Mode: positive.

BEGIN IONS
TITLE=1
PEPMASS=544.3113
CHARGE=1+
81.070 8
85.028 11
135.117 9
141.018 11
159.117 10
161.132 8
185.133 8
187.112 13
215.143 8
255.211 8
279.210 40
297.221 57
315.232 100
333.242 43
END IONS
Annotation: Ion C27H46NO10+, likely [M+NH4]+ of C27H42O10; structure open. Likely class: Steroids and steroid derivatives. Confidence 0.94. RT = 241 s.
Annotated peaks: 81.070: C6H9+; 85.028: C4H5O2+; 135.117: C10H15+; 141.018: C6H5O4+; 159.117: C12H15+; 161.132: C12H17+; 185.133: C14H17+; 187.112: C13H15O+; 215.143: C15H19O+; 255.211: C19H27+; 279.210: C21H27+; 297.221: C21H29O+; 315.232: C21H31O2+; 333.242: C21H33O3+

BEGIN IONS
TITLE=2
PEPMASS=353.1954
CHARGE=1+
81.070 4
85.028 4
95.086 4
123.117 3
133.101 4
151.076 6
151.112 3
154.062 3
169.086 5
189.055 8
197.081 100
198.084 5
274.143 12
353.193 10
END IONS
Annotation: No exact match. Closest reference: 5'-Carboxy-alpha-chromanol, Cc1c(C)c2c(c(C)c1O)CCC(C)(CCCC(C)C(=O)O)O2 ([M+H]+ 321.2060), shifted by +31.9898 (+O2). That gives C19H28O6 ([M+H]+). Treat the relationship as a lead only. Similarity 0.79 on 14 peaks. RT = 241 s.
Annotated peaks: 81.070: C6H9+; 95.086: C7H11+; 123.117: C9H15+; 133.101: C10H13+; 151.076: C9H11O2+; 151.112: C10H15O+; 169.086: C9H13O3+; 197.081: C10H13O4+; 353.193: precursor

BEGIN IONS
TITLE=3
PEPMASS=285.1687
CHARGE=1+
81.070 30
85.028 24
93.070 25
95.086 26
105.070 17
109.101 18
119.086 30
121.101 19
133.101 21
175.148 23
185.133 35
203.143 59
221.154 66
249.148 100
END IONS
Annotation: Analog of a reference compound (O=C(O)CCCCCCCCCCC(=O)CCCCC(=O)O); mass difference -30.0470, -C2H6. So [M+H]+ of C15H24O5. The link is tentative. RT = 241 s.
Annotated peaks: 81.070: C6H9+; 93.070: C7H9+; 95.086: C7H11+; 105.070: C8H9+; 109.101: C8H13+; 119.086: C9H11+; 121.101: C9H13+; 133.101: C10H13+; 185.133: C14H17+; 203.143: C14H19O+ (loss of CH6O4); 221.154: C14H21O2+ (loss of CH2O2 + H2O); 249.148: C15H21O3+ (loss of 2 H2O)

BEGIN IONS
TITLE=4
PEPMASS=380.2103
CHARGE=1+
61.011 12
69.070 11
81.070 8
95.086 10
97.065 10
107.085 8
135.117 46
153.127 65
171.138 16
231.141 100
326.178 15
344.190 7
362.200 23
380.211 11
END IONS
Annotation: Ion formula probably C17H34NO6S+. Confidence 0.58. RT = 243 s.
Annotated peaks: 61.011: C2H5S+; 69.070: C5H9+; 81.070: C6H9+; 95.086: C7H11+; 97.065: C6H9O+; 107.085: C8H11+; 135.117: C10H15+; 153.127: C10H17O+; 171.138: C10H19O2+; 231.141: C12H23O2S+; 326.178: C17H28NO3S+ (loss of 3 H2O); 344.190: C17H30NO4S+ (loss of 2 H2O); 362.200: C17H32NO5S+ (loss of H2O); 380.211: precursor

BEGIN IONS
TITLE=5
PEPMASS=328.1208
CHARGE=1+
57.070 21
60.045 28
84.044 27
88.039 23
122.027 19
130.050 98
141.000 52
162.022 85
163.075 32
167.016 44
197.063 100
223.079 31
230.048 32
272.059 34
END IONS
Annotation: Ion C15H22NO5S+, likely [M+H]+ of C15H21NO5S; structure open. Likely class: Carboxylic acids and derivatives. Confidence 0.98. RT = 244 s.
Structure candidates for C15H21NO5S [M+H]+, most likely first: CC(=O)NC(CSc1cc(O)c(C(C)(C)C)cc1O)C(=O)O (in silico) 9%; CC(=O)NC(CSc1c(O)ccc(O)c1C(C)(C)C)C(=O)O (in silico) 3%; not listed 88%
Annotated peaks: 57.070: C4H9+; 60.045: C2H6NO+; 84.044: C4H6NO+; 88.039: C3H6NO2+; 122.027: C3H8NO2S+; 130.050: C5H8NO3+; 141.000: C6H5O2S+; 162.022: C5H8NO3S+; 163.075: C10H11O2+; 167.016: C8H7O2S+; 197.063: C10H13O2S+; 223.079: C12H15O2S+; 230.048: C9H12NO4S+ (loss of C6H10O); 272.059: C11H14NO5S+ (loss of C4H8)

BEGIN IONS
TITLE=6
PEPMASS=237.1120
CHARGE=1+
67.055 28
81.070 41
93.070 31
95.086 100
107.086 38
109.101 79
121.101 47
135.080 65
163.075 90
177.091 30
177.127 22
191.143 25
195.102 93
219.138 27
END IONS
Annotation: Ion formula C13H17O4+; adduct and structure open. Confidence 0.99. RT = 245 s.
Annotated peaks: 67.055: C5H7+; 81.070: C6H9+; 93.070: C7H9+; 95.086: C7H11+; 107.086: C8H11+; 109.101: C8H13+; 121.101: C9H13+; 135.080: C9H11O+; 163.075: C10H11O2+ (loss of C3H6O2); 177.091: C11H13O2+ (loss of C2H4O2); 195.102: C11H15O3+ (loss of C2H2O)

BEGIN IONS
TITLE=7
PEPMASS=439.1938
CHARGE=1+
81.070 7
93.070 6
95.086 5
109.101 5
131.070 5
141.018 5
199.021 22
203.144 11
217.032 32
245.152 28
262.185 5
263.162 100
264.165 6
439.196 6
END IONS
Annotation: Ion C20H32NaO9+, likely [M+Na]+ of C20H32O9; structure open. Confidence 0.97. RT = 248 s.
Annotated peaks: 81.070: C6H9+; 93.070: C7H9+; 95.086: C7H11+; 109.101: C8H13+; 131.070: C6H11O3+; 141.018: C6H5O4+; 199.021: C6H8NaO6+; 203.144: C14H19O+; 217.032: C6H10NaO7+; 245.152: C14H22NaO2+; 263.162: C14H24NaO3+; 439.196: precursor

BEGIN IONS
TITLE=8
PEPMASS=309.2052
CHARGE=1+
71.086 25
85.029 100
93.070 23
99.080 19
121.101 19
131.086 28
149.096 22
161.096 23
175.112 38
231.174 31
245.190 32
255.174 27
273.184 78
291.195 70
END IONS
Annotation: Ion formula C18H29O4+; adduct and structure open. Confidence 0.98. RT = 248 s.
Annotated peaks: 71.086: C5H11+; 85.029: C4H5O2+; 93.070: C7H9+; 99.080: C6H11O+; 121.101: C9H13+; 131.086: C10H11+; 149.096: C10H13O+; 161.096: C11H13O+; 175.112: C12H15O+; 231.174: C16H23O+ (loss of C2H6O3); 245.190: C17H25O+ (loss of CH2O2 + H2O); 255.174: C18H23O+ (loss of 3 H2O); 273.184: C18H25O2+ (loss of 2 H2O); 291.195: C18H27O3+ (loss of H2O)

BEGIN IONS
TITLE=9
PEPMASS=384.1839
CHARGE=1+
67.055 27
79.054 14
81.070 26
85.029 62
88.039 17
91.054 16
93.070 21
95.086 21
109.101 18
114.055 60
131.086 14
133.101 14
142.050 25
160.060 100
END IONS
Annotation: Ion formula probably C19H30NO5S+. Another ion of the same compound would help confirm this. Confidence 0.69. RT = 249 s.
Annotated peaks: 67.055: C5H7+; 79.054: C6H7+; 81.070: C6H9+; 85.029: C4H5O2+; 88.039: C3H6NO2+; 91.054: C7H7+; 93.070: C7H9+; 95.086: C7H11+; 109.101: C8H13+; 114.055: C5H8NO2+; 131.086: C10H11+; 133.101: C10H13+; 142.050: C6H8NO3+; 160.060: C6H10NO4+

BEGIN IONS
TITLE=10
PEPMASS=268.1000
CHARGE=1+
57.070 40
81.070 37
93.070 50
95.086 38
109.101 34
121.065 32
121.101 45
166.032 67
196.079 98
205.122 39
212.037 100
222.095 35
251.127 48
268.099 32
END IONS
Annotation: Ion formula probably C13H18NO3S+. Confidence 0.83. RT = 250 s.
Annotated peaks: 57.070: C4H9+; 81.070: C6H9+; 93.070: C7H9+; 95.086: C7H11+; 109.101: C8H13+; 121.065: C8H9O+; 121.101: C9H13+; 166.032: C8H8NOS+; 196.079: C10H14NOS+ (loss of C3H4O2); 205.122: C13H17O2+ (loss of HNOS); 212.037: C9H10NO3S+ (loss of C4H8); 222.095: C12H16NOS+ (loss of CH2O2); 268.099: precursor

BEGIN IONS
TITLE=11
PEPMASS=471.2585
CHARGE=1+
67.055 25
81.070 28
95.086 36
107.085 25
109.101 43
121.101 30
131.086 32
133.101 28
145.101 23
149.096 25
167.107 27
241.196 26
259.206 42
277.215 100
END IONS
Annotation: Ion formula C24H39O9+; adduct and structure open. Confidence 0.99. RT = 250 s.
Annotated peaks: 67.055: C5H7+; 81.070: C6H9+; 95.086: C7H11+; 107.085: C8H11+; 109.101: C8H13+; 121.101: C9H13+; 131.086: C10H11+; 133.101: C10H13+; 145.101: C11H13+; 149.096: C10H13O+; 167.107: C10H15O2+; 241.196: C18H25+; 259.206: C18H27O+; 277.215: C18H29O2+

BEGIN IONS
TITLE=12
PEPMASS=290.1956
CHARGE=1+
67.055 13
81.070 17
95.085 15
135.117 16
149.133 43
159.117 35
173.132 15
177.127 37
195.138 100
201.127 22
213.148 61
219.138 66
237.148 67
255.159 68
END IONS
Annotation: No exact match. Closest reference: FA 13:1;O3 ([M+NH4]+ 278.1962), shifted by +12.0000 (+C). So [M+NH4]+ of C14H24O5. Treat the relationship as a lead only. RT = 250 s.
Annotated peaks: 81.070: C6H9+; 95.085: C7H11+; 135.117: C10H15+; 149.133: C11H17+; 159.117: C12H15+; 173.132: C13H17+; 177.127: C12H17O+; 195.138: C12H19O2+ (loss of C2H9NO3); 201.127: C14H17O+ (loss of H11NO4); 213.148: C12H21O3+ (loss of C2H7NO2); 219.138: C14H19O2+ (loss of H9NO3); 237.148: C14H21O3+ (loss of 2 H2O + NH3); 255.159: C14H23O4+ (loss of H2O + NH3)

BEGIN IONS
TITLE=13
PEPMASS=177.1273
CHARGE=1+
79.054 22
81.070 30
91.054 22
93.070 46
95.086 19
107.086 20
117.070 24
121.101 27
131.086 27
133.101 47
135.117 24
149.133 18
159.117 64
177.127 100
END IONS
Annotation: Ion formula C12H17O+; adduct and structure open. Confidence 1.00. Possibly an in-source product of scan 12. RT = 251 s.
Annotated peaks: 79.054: C6H7+ (loss of C6H10O); 81.070: C6H9+ (loss of C6H8O); 91.054: C7H7+ (loss of C5H10O); 93.070: C7H9+ (loss of C5H8O); 95.086: C7H11+ (loss of C5H6O); 107.086: C8H11+ (loss of C4H6O); 117.070: C9H9+ (loss of C3H8O); 121.101: C9H13+ (loss of C3H4O); 131.086: C10H11+ (loss of C2H6O); 133.101: C10H13+ (loss of C2H4O); 135.117: C10H15+ (loss of C2H2O); 149.133: C11H17+ (loss of CO); 159.117: C12H15+ (loss of H2O); 177.127: precursor

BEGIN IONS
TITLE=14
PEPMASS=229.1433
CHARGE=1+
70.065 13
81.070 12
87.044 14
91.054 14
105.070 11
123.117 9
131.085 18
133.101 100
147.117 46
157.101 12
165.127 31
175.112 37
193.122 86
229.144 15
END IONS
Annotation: Ion C12H21O4+; neutral C12H20O4, RDBE 3; structure open. RT = 252 s.
Annotated peaks: 81.070: C6H9+; 87.044: C4H7O2+; 91.054: C7H7+; 105.070: C8H9+; 123.117: C9H15+; 131.085: C10H11+ (loss of C2H10O4); 133.101: C10H13+ (loss of C2H8O4); 147.117: C11H15+ (loss of CH6O4); 157.101: C12H13+ (loss of H8O4); 165.127: C11H17O+ (loss of CH2O2 + H2O); 175.112: C12H15O+ (loss of 3 H2O); 193.122: C12H17O2+ (loss of 2 H2O); 229.144: precursor

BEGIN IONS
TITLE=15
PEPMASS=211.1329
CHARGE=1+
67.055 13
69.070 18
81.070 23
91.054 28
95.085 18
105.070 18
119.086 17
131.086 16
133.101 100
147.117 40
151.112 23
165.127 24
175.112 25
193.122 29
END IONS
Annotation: Neutral formula C12H18O3 ([M+H]+); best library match Jasmonic acid, SMILES CCC=CCC1C(=O)CCC1CC(=O)O. Belongs to Lipids and lipid-like molecules > Fatty Acyls. RT = 252 s.
Annotated peaks: 67.055: C5H7+; 69.070: C5H9+ (piece *CC=CCC); 81.070: C6H9+; 91.054: C7H7+; 95.085: C7H11+; 105.070: C8H9+; 119.086: C9H11+ (loss of C3H8O3); 131.086: C10H11+ (loss of C2H8O3); 133.101: C10H13+ (loss of C2H6O3); 147.117: C11H15+ (loss of CH2O2 + H2O); 151.112: C10H15O+ (piece *C1CCC(=O)C1CC=CCC); 165.127: C11H17O+ (loss of CH2O2); 175.112: C12H15O+ (loss of 2 H2O); 193.122: C12H17O2+ (loss of H2O)

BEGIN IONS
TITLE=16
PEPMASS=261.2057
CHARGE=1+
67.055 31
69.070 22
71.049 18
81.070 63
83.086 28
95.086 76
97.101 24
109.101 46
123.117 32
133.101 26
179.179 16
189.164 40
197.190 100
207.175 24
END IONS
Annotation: Ion C14H29O4+, likely [M+H]+ of C14H28O4; structure open. Confidence 1.00. RT = 253 s.
Structure candidates for C14H28O4 [M+H]+, most likely first: 2,14-dihydroxytetradecanoic acid, O=C(O)C(O)CCCCCCCCCCCCO 43%; not listed 57%
Annotated peaks: 67.055: C5H7+; 69.070: C5H9+; 71.049: C4H7O+; 81.070: C6H9+; 83.086: C6H11+; 95.086: C7H11+; 97.101: C7H13+; 109.101: C8H13+; 123.117: C9H15+; 133.101: C10H13+; 179.179: C13H23+ (loss of CH6O4); 189.164: C14H21+ (loss of H8O4); 197.190: C13H25O+ (loss of CH2O2 + H2O); 207.175: C14H23O+ (loss of 3 H2O)

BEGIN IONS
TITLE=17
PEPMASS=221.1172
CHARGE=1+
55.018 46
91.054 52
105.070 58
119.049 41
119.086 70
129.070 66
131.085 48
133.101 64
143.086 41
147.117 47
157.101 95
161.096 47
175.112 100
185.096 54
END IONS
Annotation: Ion formula C13H17O3+; adduct and structure open. Confidence 1.00. RT = 254 s.
Annotated peaks: 55.018: C3H3O+; 91.054: C7H7+; 105.070: C8H9+; 119.049: C8H7O+; 119.086: C9H11+; 129.070: C10H9+ (loss of C3H8O3); 131.085: C10H11+ (loss of C3H6O3); 133.101: C10H13+ (loss of C3H4O3); 143.086: C11H11+ (loss of C2H6O3); 147.117: C11H15+ (loss of C2H2O3); 157.101: C12H13+ (loss of CH2O2 + H2O); 161.096: C11H13O+ (loss of C2H4O2); 175.112: C12H15O+ (loss of CH2O2); 185.096: C13H13O+ (loss of 2 H2O)

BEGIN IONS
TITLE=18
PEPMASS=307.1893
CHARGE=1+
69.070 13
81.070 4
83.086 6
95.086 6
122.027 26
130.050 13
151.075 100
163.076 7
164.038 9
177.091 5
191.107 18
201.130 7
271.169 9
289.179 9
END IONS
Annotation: Ion C18H27O4+, likely [M+H]+ of C18H26O4; structure open. Confidence 0.93. RT = 256 s.
Structure candidates for C18H26O4 [M+H]+, most likely first: 5'-Carboxy-gamma-chromanol, Cc1c(O)cc2c(c1C)OC(C)(CCCC(C)C(=O)O)CC2 43%; not listed 57%
Annotated peaks: 69.070: C5H9+; 83.086: C6H11+; 95.086: C7H11+; 151.075: C9H11O2+; 163.076: C10H11O2+; 177.091: C11H13O2+; 191.107: C12H15O2+; 271.169: C18H23O2+ (loss of 2 H2O); 289.179: C18H25O3+ (loss of H2O)

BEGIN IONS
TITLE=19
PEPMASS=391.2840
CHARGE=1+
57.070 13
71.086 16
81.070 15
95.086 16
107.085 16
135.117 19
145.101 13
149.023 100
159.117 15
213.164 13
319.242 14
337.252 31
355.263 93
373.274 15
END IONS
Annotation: Ion formula C24H39O4+; adduct and structure open. Likely class: Steroids and steroid derivatives. Confidence 1.00. RT = 257 s.
Annotated peaks: 57.070: C4H9+; 71.086: C5H11+; 81.070: C6H9+; 95.086: C7H11+; 107.085: C8H11+; 135.117: C10H15+; 145.101: C11H13+; 149.023: C8H5O3+; 159.117: C12H15+; 213.164: C16H21+; 319.242: C24H31+ (loss of H8O4); 337.252: C24H33O+ (loss of 3 H2O); 355.263: C24H35O2+ (loss of 2 H2O); 373.274: C24H37O3+ (loss of H2O)

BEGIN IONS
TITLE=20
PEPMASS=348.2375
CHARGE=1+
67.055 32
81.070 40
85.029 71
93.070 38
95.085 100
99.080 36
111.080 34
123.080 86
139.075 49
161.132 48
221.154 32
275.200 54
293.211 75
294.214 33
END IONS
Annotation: Ion C17H34NO6+, likely [M+NH4]+ of C17H30O6; structure open. Confidence 0.95. RT = 257 s.
Annotated peaks: 67.055: C5H7+; 81.070: C6H9+; 85.029: C4H5O2+; 93.070: C7H9+; 95.085: C7H11+; 99.080: C6H11O+; 111.080: C7H11O+; 123.080: C8H11O+; 139.075: C8H11O2+; 161.132: C12H17+; 221.154: C14H21O2+

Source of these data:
Species: Homo sapiens
Instrument: Q Exactive
Material: urine
Method: C18 RP-UHPLC, positive mode, Q Exactive
Project: IIN - Seed Urine Data
Tags: Urine, Diabetes, Human
